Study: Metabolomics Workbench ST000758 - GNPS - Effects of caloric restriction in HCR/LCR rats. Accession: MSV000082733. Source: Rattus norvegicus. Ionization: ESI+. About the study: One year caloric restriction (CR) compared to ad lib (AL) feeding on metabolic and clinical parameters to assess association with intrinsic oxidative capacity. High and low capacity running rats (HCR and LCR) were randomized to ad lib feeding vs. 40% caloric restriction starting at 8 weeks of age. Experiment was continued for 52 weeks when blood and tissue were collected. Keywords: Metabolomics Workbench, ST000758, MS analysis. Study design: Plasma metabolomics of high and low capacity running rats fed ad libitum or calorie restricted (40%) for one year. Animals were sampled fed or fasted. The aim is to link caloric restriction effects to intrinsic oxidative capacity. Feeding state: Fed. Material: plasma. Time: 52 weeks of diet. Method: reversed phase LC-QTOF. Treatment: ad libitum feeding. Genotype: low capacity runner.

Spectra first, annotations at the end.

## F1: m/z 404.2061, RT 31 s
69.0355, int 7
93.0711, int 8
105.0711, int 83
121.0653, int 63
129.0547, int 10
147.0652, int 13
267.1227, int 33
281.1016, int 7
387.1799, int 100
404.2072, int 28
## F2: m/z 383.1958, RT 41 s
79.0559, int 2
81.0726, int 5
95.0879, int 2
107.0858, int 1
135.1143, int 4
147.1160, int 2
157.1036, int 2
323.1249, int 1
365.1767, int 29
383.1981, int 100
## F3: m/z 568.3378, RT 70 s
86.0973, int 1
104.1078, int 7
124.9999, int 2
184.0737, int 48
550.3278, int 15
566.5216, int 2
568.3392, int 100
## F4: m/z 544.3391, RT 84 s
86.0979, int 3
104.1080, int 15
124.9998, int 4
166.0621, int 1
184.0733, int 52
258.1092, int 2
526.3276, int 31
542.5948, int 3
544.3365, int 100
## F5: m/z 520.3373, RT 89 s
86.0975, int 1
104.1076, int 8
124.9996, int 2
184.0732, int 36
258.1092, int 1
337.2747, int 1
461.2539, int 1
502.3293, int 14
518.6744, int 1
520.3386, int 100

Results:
F1 (404.2061): Likely formula C22H26O6 ([M+NH4]+, ion C22H30NO6+).
Fragment ions: 93.0711 C7H9+ | 105.0711 C8H9+ | 121.0653 C8H9O+ | 129.0547 C6H9O3+ | 147.0652 C6H11O4+ | 267.1227 C14H19O5+ | 281.1016 C14H17O6+ | 387.1799 C22H27O6+ (NH3 lost) | 404.2072 C22H30NO6+ (precursor)
Candidates for C22H26O6 [M+NH4]+, with the chance of each: Cc1ccc(C2OC3COC(c4ccc(C)cc4)OC3C(C(O)CO)O2)cc1 (0.47) | Cc1cccc(C2OC3COC(c4cccc(C)c4)OC3C(C(O)CO)O2)c1 (0.06) | Cc1ccccc1C1OC2COC(c3ccccc3C)OC2C(C(O)CO)O1 (0.05) | Cc1ccc(C2OCC(C3OC(c4ccc(C)cc4)OC3C(O)CO)O2)cc1 (0.04) | other (0.38)
F2 (383.1958): No annotation.
F3 (568.3378): [M+H]+ of LPC 22:6, C30H50NO7P (rule-based lipid annotation).
Fragment ions: 104.1078 C5H14NO+ | 124.9999 C2H6O4P+ | 184.0737 C5H15NO4P+ | 550.3278 C30H49NO6P+ (H2O lost) | 568.3392 C30H51NO7P+ (precursor)
F4 (544.3391): Level 3: LPC 20:4 | C28H50NO7P | [M+H]+.
Fragment ions: 104.1080 C5H14NO+ | 124.9998 C2H6O4P+ | 184.0733 C5H15NO4P+ | 258.1092 C8H21NO6P+ | 526.3276 C28H49NO6P+ (H2O lost) | 544.3365 C28H51NO7P+ (precursor)
F5 (520.3373): Level 3: LPC 18:2 | C26H50NO7P | [M+H]+. The chain is known only by its carbons and double bonds.
Fragment ions: 104.1076 C5H14NO+ | 124.9996 C2H6O4P+ | 184.0732 C5H15NO4P+ | 502.3293 C26H49NO6P+ (H2O lost) | 520.3386 C26H51NO7P+ (precursor)
